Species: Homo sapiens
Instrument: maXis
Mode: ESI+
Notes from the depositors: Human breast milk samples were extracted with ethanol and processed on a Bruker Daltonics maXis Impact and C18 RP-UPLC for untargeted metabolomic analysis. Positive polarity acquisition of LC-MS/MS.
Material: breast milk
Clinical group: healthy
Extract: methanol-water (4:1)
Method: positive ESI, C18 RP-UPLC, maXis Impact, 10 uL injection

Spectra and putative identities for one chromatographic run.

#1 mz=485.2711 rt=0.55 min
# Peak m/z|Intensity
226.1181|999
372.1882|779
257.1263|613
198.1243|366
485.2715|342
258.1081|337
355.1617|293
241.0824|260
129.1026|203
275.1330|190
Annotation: Fragments: 372.1882 C15H26N5O6+, 355.1617 C15H23N4O6+, 258.1081 C10H16N3O5+, 198.1243 C9H16N3O2+. Likely formula C21H36N6O7 ([M+H]+, ion C21H37N6O7+). Likely class: Polypeptides.
Candidates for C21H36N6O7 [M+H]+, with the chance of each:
- 0.09 CCC(C)C(N)C(=O)N1CCCC1C(=O)NC(CCC(N)=O)C(=O)NC(CCC(N)=O)C(=O)O (in silico)
- 0.05 CC(C)CC(N)C(=O)N1CCCC1C(=O)NC(CCC(N)=O)C(=O)NC(CCC(N)=O)C(=O)O (in silico)
- 0.86 none of these

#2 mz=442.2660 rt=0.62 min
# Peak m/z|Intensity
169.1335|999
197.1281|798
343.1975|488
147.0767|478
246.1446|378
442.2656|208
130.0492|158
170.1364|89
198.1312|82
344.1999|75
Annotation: Peaks explained: 343.1975 C15H27N4O5+, 197.1281 C10H17N2O2+, 169.1335 C9H17N2O+. Likely formula C20H35N5O6 ([M+H]+, ion C20H36N5O6+). Likely class: Polypeptides.
Candidates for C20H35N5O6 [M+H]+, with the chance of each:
- 0.20 CC(C)C(N)C(=O)N1CCCC1C(=O)NC(C(=O)NC(CCC(N)=O)C(=O)O)C(C)C (in silico)
- 0.80 none of these

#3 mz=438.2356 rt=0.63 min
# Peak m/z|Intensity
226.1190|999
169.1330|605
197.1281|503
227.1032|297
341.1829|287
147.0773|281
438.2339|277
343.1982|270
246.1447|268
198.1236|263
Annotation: Likely formula C20H31N5O6 ([M+H]+, ion C20H32N5O6+).
Candidates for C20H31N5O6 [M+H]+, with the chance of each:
- 0.12 NC(=O)CCC(NC(=O)C1CCCN1C(=O)C1CCCN1)C(=O)N1CCCC1C(=O)O (in silico)
- 0.03 CC(C)C(NC(=O)C1CCCN1C(=O)C1CC=CN1)C(=O)NC(CCC(N)=O)C(=O)O (in silico)
- 0.85 none of these

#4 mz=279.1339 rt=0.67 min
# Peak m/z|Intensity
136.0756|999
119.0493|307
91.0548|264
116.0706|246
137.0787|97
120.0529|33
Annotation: Fragments: 136.0756 C8H10NO+, 119.0493 C8H7O+, 116.0706 C5H10NO2+, 91.0548 C7H7+. [M+H]+ of C14H18N2O4. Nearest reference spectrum tyrosyl-proline, NC(Cc1ccc(O)cc1)C(=O)N1CCCC1C(=O)O; the fit is partial, so an isomer is as likely. Compound class: Carboxylic acids and derivatives.

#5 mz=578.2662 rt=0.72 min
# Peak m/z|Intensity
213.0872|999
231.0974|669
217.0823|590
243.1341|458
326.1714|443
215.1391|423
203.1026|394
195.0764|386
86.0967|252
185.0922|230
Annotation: Peaks explained: 326.1714 C15H24N3O5+, 243.1341 C11H19N2O4+, 231.0974 C9H15N2O5+, 217.0823 C8H13N2O5+, 215.1391 C10H19N2O3+, 213.0872 C9H13N2O4+. Likely formula C23H39N5O12 ([M+H]+, ion C23H40N5O12+).
Candidates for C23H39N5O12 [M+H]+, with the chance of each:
- 0.12 CC(C)CC(NC(=O)C(NC(=O)C(N)CCC(=O)O)C(C)O)C(=O)NC(CCC(=O)O)C(=O)NC(CO)C(=O)O (in silico)
- 0.05 CCC(C)C(NC(=O)C(CCC(=O)O)NC(=O)C(N)C(C)O)C(=O)NC(CCC(=O)O)C(=O)NC(CO)C(=O)O (in silico)
- 0.83 none of these

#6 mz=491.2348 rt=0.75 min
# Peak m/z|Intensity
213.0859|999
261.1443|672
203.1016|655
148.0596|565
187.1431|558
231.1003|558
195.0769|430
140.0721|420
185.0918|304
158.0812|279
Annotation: Likely formula C20H34N4O10 ([M+H]+, ion C20H35N4O10+). Likely class: Polypeptides.

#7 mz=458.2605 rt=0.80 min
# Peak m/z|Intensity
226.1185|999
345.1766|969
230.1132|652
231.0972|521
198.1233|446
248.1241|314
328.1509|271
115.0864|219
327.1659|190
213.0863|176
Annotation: Main product ions: 345.1766 C14H25N4O6+, 231.0972 C9H15N2O5+, 230.1132 C9H16N3O4+, 198.1233 C9H16N3O2+. Likely formula C20H35N5O7 ([M+H]+, ion C20H36N5O7+). Likely class: Polypeptides.
Candidates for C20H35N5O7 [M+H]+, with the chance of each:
- 0.08 CCC(C)C(N)C(=O)N1CCCC1C(=O)NC(CCC(N)=O)C(=O)NC(C(=O)O)C(C)O (in silico)
- 0.04 CC(C)CC(N)C(=O)N1CCCC1C(=O)NC(CCC(N)=O)C(=O)NC(C(=O)O)C(C)O (in silico)
- 0.88 none of these

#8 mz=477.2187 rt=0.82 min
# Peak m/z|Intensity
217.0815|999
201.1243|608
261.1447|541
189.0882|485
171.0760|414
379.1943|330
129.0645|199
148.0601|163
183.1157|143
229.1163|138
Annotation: Fragment formulas: 261.1447 C11H21N2O5+, 217.0815 C8H13N2O5+, 201.1243 C9H17N2O3+, 171.0760 C7H11N2O3+, 148.0601 C5H10NO4+. Likely formula C19H32N4O10 ([M+H]+, ion C19H33N4O10+). Likely class: Polypeptides.

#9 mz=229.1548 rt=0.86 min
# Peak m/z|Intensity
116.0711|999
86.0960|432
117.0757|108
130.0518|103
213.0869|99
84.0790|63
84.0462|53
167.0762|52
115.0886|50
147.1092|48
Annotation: Assigned ions: 116.0711 C5H10NO2+, 86.0960 C5H12N+. Likely formula C11H20N2O3 ([M+H]+, ion C11H21N2O3+). Likely class: Carboxylic acids and derivatives.

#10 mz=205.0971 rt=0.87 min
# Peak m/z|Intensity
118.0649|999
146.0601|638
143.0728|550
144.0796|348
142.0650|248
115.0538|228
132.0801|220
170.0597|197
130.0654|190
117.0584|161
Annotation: Fragments: 170.0597 C11H8NO+, 146.0601 C9H8NO+, 142.0650 C10H8N+, 132.0801 C9H10N+, 118.0649 C8H8N+, 115.0538 C9H7+. Tryptophan, C11H12N2O2, [M+H]+, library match (level 2). SMILES [nH]1cc(CC(N)C(=O)O)c2ccccc12. Belongs to Organoheterocyclic compounds / Indoles and derivatives.

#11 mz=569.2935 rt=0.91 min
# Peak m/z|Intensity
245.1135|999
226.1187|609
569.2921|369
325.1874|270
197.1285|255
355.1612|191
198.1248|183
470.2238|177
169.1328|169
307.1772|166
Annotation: Fragment formulas: 470.2238 C20H32N5O8+, 355.1612 C15H23N4O6+, 325.1874 C15H25N4O4+, 307.1772 C15H23N4O3+, 197.1285 C10H17N2O2+, 169.1328 C9H17N2O+. Likely formula C25H40N6O9 ([M+H]+, ion C25H41N6O9+). Likely class: Peptidomimetics.

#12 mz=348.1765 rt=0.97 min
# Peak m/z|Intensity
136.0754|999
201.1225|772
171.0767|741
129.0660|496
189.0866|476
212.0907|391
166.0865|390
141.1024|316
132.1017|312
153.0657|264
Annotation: Fragment formulas: 201.1225 C9H17N2O3+, 171.0767 C7H11N2O3+, 136.0754 C8H10NO+. Likely formula C14H25N3O7 ([M+H]+, ion C14H26N3O7+).

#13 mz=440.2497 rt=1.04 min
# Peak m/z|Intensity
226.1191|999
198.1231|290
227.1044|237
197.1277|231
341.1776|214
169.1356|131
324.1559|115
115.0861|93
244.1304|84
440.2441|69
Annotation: Fragments: 324.1559 C15H22N3O5+, 198.1231 C9H16N3O2+, 197.1277 C10H17N2O2+, 115.0861 C5H11N2O+. Likely formula C20H33N5O6 ([M+H]+, ion C20H34N5O6+). Likely class: Carboxylic acids and derivatives.
Candidates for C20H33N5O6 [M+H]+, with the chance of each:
- 0.22 CC(C)C(N)C(=O)N1CCCC1C(=O)NC(CCC(N)=O)C(=O)N1CCCC1C(=O)O (in silico)
- 0.78 none of these

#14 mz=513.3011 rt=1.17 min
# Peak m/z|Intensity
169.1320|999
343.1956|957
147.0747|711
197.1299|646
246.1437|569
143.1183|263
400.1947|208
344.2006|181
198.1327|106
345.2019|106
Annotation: Likely formula C23H40N6O7 ([M+H]+, ion C23H41N6O7+). Likely class: Polypeptides.
Candidates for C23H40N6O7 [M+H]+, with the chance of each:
- 0.22 CC(N)C(=O)NC(C(=O)N1CCCC1C(=O)NC(C(=O)NC(CCC(N)=O)C(=O)O)C(C)C)C(C)C (in silico)
- 0.78 none of these

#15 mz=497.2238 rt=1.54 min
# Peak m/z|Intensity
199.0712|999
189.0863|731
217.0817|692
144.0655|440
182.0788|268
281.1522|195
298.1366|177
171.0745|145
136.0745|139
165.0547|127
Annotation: Main product ions: 217.0817 C8H13N2O5+, 199.0712 C8H11N2O4+, 189.0863 C7H13N2O4+. Likely formula C22H32N4O9 ([M+H]+, ion C22H33N4O9+). Likely class: Polypeptides.

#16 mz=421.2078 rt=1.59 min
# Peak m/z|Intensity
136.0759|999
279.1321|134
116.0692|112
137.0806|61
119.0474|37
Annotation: Likely formula C20H28N4O6 ([M+H]+, ion C20H29N4O6+).
Candidates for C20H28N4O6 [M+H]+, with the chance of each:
- 0.13 CC(N)C(=O)NC(C)C(=O)NC(Cc1ccc(O)cc1)C(=O)N1CCCC1C(=O)O (in silico)
- 0.87 none of these

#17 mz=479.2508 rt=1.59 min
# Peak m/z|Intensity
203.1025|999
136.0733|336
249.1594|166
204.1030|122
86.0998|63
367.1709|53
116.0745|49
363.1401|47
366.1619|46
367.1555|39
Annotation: Assigned ions: 249.1594 C14H21N2O2+, 203.1025 C8H15N2O4+. Likely formula C23H34N4O7 ([M+H]+, ion C23H35N4O7+). Likely class: Polypeptides.
Candidates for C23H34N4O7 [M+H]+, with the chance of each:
- 0.06 CC(C)CC(NC(=O)C(N)Cc1ccc(O)cc1)C(=O)N1CCCC1C(=O)NC(CO)C(=O)O (in silico)
- 0.06 CCC(C)C(NC(=O)C(N)Cc1ccc(O)cc1)C(=O)N1CCCC1C(=O)NC(CO)C(=O)O (in silico)
- 0.88 none of these

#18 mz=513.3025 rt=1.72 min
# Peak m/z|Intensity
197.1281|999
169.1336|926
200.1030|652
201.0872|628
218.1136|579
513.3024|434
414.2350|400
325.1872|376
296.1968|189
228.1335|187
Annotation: Fragment formulas: 201.0872 C8H13N2O4+, 200.1030 C8H14N3O3+, 197.1281 C10H17N2O2+, 169.1336 C9H17N2O+. Likely formula C23H40N6O7 ([M+H]+, ion C23H41N6O7+). Likely class: Polypeptides.
Candidates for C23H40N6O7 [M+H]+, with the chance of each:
- 0.21 CC(NC(=O)C(CCC(N)=O)NC(=O)C(NC(=O)C1CCCN1C(=O)C(N)C(C)C)C(C)C)C(=O)O (in silico)
- 0.79 none of these

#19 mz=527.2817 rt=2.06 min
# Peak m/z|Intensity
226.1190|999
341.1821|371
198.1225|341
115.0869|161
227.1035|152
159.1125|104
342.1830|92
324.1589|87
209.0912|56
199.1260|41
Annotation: Fragment formulas: 341.1821 C15H25N4O5+, 324.1589 C20H22NO3+, 209.0912 C10H13N2O3+, 159.1125 C7H15N2O2+, 115.0869 C5H11N2O+. Likely formula C23H38N6O8 ([M+H]+, ion C23H39N6O8+).
Candidates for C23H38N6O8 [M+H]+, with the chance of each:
- 0.16 CC(C)C(NC(=O)C(N)CO)C(=O)N1CCCC1C(=O)NC(CCC(N)=O)C(=O)N1CCCC1C(=O)O (in silico)
- 0.84 none of these

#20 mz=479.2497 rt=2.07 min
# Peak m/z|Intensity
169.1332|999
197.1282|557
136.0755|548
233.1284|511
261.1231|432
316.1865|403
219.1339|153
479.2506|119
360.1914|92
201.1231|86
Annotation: Likely formula C23H34N4O7 ([M+H]+, ion C23H35N4O7+). Likely class: Polypeptides.
Candidates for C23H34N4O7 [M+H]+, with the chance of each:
- 0.21 CC(C)C(NC(=O)C1CCCN1C(=O)C(N)Cc1ccc(O)cc1)C(=O)NC(C(=O)O)C(C)O (in silico)
- 0.79 none of these

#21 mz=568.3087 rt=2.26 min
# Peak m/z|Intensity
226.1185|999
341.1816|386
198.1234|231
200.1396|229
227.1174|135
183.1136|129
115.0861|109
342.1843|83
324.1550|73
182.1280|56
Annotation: Ion formula C25H42N7O8+; adduct and structure open. This ion alone may not settle the call.

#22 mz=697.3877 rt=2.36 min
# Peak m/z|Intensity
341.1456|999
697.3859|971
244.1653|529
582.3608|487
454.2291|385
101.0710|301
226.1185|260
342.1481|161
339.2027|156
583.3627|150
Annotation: Assigned ions: 582.3608 C27H48N7O7+, 454.2291 C20H32N5O7+, 244.1653 C11H22N3O3+, 101.0710 C4H9N2O+. Likely formula C31H52N8O10 ([M+H]+, ion C31H53N8O10+). Likely class: Polypeptides.

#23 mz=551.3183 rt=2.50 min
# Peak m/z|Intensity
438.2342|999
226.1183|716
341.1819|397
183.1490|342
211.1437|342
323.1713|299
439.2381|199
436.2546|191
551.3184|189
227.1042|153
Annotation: Main product ions: 438.2342 C20H32N5O6+, 436.2546 C21H34N5O5+, 341.1819 C15H25N4O5+, 323.1713 C15H23N4O4+, 211.1437 C11H19N2O2+, 183.1490 C10H19N2O+. Likely formula C26H42N6O7 ([M+H]+, ion C26H43N6O7+). Likely class: Polypeptides.
Candidates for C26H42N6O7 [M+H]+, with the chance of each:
- 0.08 CCC(C)C(N)C(=O)N1CCCC1C(=O)N1CCCC1C(=O)NC(CCC(N)=O)C(=O)N1CCCC1C(=O)O (in silico)
- 0.04 CC(C)CC(N)C(=O)N1CCCC1C(=O)N1CCCC1C(=O)NC(CCC(N)=O)C(=O)N1CCCC1C(=O)O (in silico)
- 0.88 none of these

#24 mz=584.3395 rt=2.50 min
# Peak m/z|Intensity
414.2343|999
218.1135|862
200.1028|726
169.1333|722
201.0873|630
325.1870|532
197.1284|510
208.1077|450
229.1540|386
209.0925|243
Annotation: Assigned ions: 414.2343 C18H32N5O6+, 218.1135 C8H16N3O4+. Likely formula C26H45N7O8 ([M+H]+, ion C26H46N7O8+).

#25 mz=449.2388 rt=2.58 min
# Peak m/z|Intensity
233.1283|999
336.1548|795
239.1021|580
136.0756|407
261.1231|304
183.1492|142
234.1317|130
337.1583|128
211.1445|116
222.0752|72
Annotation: Likely formula C22H32N4O6 ([M+H]+, ion C22H33N4O6+). Likely class: Polypeptides.
Candidates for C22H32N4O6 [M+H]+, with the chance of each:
- 0.09 CCC(C)C(N)C(=O)N1CCCC1C(=O)NC(Cc1ccc(O)cc1)C(=O)NCC(=O)O (in silico)
- 0.07 CC(C)CC(N)C(=O)N1CCCC1C(=O)NC(Cc1ccc(O)cc1)C(=O)NCC(=O)O (in silico)
- 0.84 none of these

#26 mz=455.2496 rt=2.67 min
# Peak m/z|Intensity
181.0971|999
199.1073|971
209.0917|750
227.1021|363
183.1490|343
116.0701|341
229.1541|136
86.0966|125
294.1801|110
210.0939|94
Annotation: Fragments: 227.1021 C10H15N2O4+, 209.0917 C10H13N2O3+, 199.1073 C9H15N2O3+, 181.0971 C9H13N2O2+. Likely formula C21H34N4O7 ([M+H]+, ion C21H35N4O7+). Likely class: Polypeptides.
Candidates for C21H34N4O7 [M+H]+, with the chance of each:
- 0.13 CC(C)CC(NC(=O)C1CCCN1C(=O)C(N)CCC(=O)O)C(=O)N1CCCC1C(=O)O (in silico)
- 0.07 CCC(C)C(NC(=O)C1CCCN1C(=O)C(N)CCC(=O)O)C(=O)N1CCCC1C(=O)O (in silico)
- 0.80 none of these

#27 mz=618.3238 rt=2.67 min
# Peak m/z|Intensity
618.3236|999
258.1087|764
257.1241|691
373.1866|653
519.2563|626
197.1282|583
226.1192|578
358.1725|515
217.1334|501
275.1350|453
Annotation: Peaks explained: 519.2563 C24H35N6O7+, 358.1725 C14H24N5O6+, 275.1350 C10H19N4O5+, 217.1334 C13H17N2O+, 197.1282 C10H17N2O2+. Likely formula C29H43N7O8 ([M+H]+, ion C29H44N7O8+). Likely class: Polypeptides.

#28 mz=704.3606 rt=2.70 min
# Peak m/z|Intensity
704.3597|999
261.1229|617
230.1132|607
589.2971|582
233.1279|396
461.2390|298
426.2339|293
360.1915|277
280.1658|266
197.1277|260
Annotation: Fragment formulas: 589.2971 C28H41N6O8+, 261.1229 C14H17N2O3+, 230.1132 C9H16N3O4+. Likely formula C33H49N7O10 ([M+H]+, ion C33H50N7O10+). Likely class: Polypeptides.
Candidates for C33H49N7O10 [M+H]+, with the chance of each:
- 0.18 CC(C)C(NC(=O)C1CCCN1C(=O)C(N)Cc1ccc(O)cc1)C(=O)NC(C(=O)NC(CCC(N)=O)C(=O)N1CCCC1C(=O)O)C(C)O (in silico)
- 0.82 none of these

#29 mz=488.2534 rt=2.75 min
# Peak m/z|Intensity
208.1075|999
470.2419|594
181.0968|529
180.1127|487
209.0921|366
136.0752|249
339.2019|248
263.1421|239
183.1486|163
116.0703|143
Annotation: Assigned ions: 470.2419 C21H36N5O5S+, 208.1075 C10H14N3O2+, 181.0968 C9H13N2O2+, 180.1127 C9H14N3O+. Likely formula C21H37N5O6S ([M+H]+, ion C21H38N5O6S+).

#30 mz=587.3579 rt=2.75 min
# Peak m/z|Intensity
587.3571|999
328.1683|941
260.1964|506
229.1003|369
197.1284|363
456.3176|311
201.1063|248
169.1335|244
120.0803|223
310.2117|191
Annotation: Assigned ions: 328.1683 C15H26N3O3S+, 260.1964 C12H26N3O3+, 201.1063 C9H17N2OS+, 197.1284 C10H17N2O2+, 169.1335 C9H17N2O+, 120.0803 C8H10N+. Likely formula C27H50N6O6S ([M+H]+, ion C27H51N6O6S+). Likely class: Polypeptides.
Candidates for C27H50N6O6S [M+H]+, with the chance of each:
- 0.12 CSCCC(N)C(=O)N1CCCC1C(=O)NC(C(=O)NC(CC(C)C)C(=O)NC(CCCCN)C(=O)O)C(C)C (in silico)
- 0.06 CCC(C)C(NC(=O)C(NC(=O)C1CCCN1C(=O)C(N)CCSC)C(C)C)C(=O)NC(CCCCN)C(=O)O (in silico)
- 0.05 CSCCC(NC(=O)C1CCCN1C(=O)C(N)C(C)C)C(=O)NC(CC(C)C)C(=O)NC(CCCCN)C(=O)O
- 0.77 none of these

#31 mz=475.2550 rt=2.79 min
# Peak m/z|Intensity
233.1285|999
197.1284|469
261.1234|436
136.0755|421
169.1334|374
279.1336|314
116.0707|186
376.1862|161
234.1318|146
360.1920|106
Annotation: Fragments: 261.1234 C14H17N2O3+, 233.1285 C13H17N2O2+, 197.1284 C10H17N2O2+, 136.0755 C8H10NO+. Likely formula C24H34N4O6 ([M+H]+, ion C24H35N4O6+). Likely class: Polypeptides.
Candidates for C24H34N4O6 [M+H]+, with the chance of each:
- 0.23 CC(C)C(N)C(=O)N1CCCC1C(=O)NC(Cc1ccc(O)cc1)C(=O)N1CCCC1C(=O)O (in silico)
- 0.77 none of these

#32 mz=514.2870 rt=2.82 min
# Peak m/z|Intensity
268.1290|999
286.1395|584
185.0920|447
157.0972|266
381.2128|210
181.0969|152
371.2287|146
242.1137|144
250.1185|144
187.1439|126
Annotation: Assigned ions: 286.1395 C12H20N3O5+, 268.1290 C12H18N3O4+, 185.0920 C8H13N2O3+. Likely formula C23H39N5O8 ([M+H]+, ion C23H40N5O8+). Likely class: Polypeptides.
Candidates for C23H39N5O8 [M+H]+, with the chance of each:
- 0.07 CCC(C)C(NC(=O)C(NC(=O)C1CCCN1C(=O)C(N)CO)C(C)O)C(=O)N1CCCC1C(=O)O (in silico)
- 0.04 CC(C)CC(NC(=O)C(NC(=O)C1CCCN1C(=O)C(N)CO)C(C)O)C(=O)N1CCCC1C(=O)O (in silico)
- 0.89 none of these

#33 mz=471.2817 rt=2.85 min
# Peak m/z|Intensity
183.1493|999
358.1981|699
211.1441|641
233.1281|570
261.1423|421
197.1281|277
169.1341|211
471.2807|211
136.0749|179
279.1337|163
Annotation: Peaks explained: 358.1981 C16H28N3O6+, 211.1441 C11H19N2O2+, 183.1493 C10H19N2O+. Likely formula C22H38N4O7 ([M+H]+, ion C22H39N4O7+). Likely class: Polypeptides.

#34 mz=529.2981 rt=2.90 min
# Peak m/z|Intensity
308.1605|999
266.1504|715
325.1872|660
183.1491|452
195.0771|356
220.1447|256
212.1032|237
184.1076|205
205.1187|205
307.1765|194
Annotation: Fragments: 308.1605 C15H22N3O4+, 266.1504 C13H20N3O3+, 220.1447 C12H18N3O+, 212.1032 C9H14N3O3+, 195.0771 C9H11N2O3+, 183.1491 C10H19N2O+. Likely formula C23H40N6O8 ([M+H]+, ion C23H41N6O8+). Likely class: Carboxylic acids and derivatives.

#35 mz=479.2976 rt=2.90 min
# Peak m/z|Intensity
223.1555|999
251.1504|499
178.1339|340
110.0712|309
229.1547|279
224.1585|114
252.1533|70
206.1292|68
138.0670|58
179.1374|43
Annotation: Fragments: 251.1504 C12H19N4O2+, 229.1547 C11H21N2O3+, 223.1555 C11H19N4O+, 206.1292 C11H16N3O+, 178.1339 C10H16N3+, 110.0712 C5H8N3+. Ion formula C23H39N6O5+; adduct and structure open. Likely class: Polypeptides.

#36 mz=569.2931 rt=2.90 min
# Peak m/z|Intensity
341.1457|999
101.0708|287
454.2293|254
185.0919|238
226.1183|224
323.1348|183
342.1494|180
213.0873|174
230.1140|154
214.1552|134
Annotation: Assigned ions: 454.2293 C20H32N5O7+, 341.1457 C14H21N4O6+, 101.0708 C4H9N2O+. Likely formula C25H40N6O9 ([M+H]+, ion C25H41N6O9+).
Candidates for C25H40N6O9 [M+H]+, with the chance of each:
- 0.11 CCC(C)C(NC(=O)C(CCC(N)=O)NC(=O)C1CCCN1C(=O)C(N)CC(=O)O)C(=O)N1CCCC1C(=O)O (in silico)
- 0.07 CC(C)CC(NC(=O)C(CCC(N)=O)NC(=O)C1CCCN1C(=O)C(N)CC(=O)O)C(=O)N1CCCC1C(=O)O (in silico)
- 0.82 none of these

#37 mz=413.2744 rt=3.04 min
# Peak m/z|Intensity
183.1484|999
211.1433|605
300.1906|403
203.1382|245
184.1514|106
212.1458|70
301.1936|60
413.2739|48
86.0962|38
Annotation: Fragments: 300.1906 C14H26N3O4+, 211.1433 C11H19N2O2+, 203.1382 C9H19N2O3+, 183.1484 C10H19N2O+. Likely formula C20H36N4O5 ([M+H]+, ion C20H37N4O5+). Likely class: Polypeptides.

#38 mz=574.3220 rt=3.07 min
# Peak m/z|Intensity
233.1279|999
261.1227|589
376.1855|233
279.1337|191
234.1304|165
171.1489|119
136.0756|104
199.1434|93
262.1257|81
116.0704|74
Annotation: Fragments: 376.1855 C19H26N3O5+, 279.1337 C14H19N2O4+, 261.1227 C14H17N2O3+, 233.1279 C13H17N2O2+. Likely formula C29H43N5O7 ([M+H]+, ion C29H44N5O7+). Likely class: Polypeptides.
Candidates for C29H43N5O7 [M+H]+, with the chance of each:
- 0.22 CC(C)C(N)C(=O)NC(C(=O)N1CCCC1C(=O)NC(Cc1ccc(O)cc1)C(=O)N1CCCC1C(=O)O)C(C)C (in silico)
- 0.78 none of these
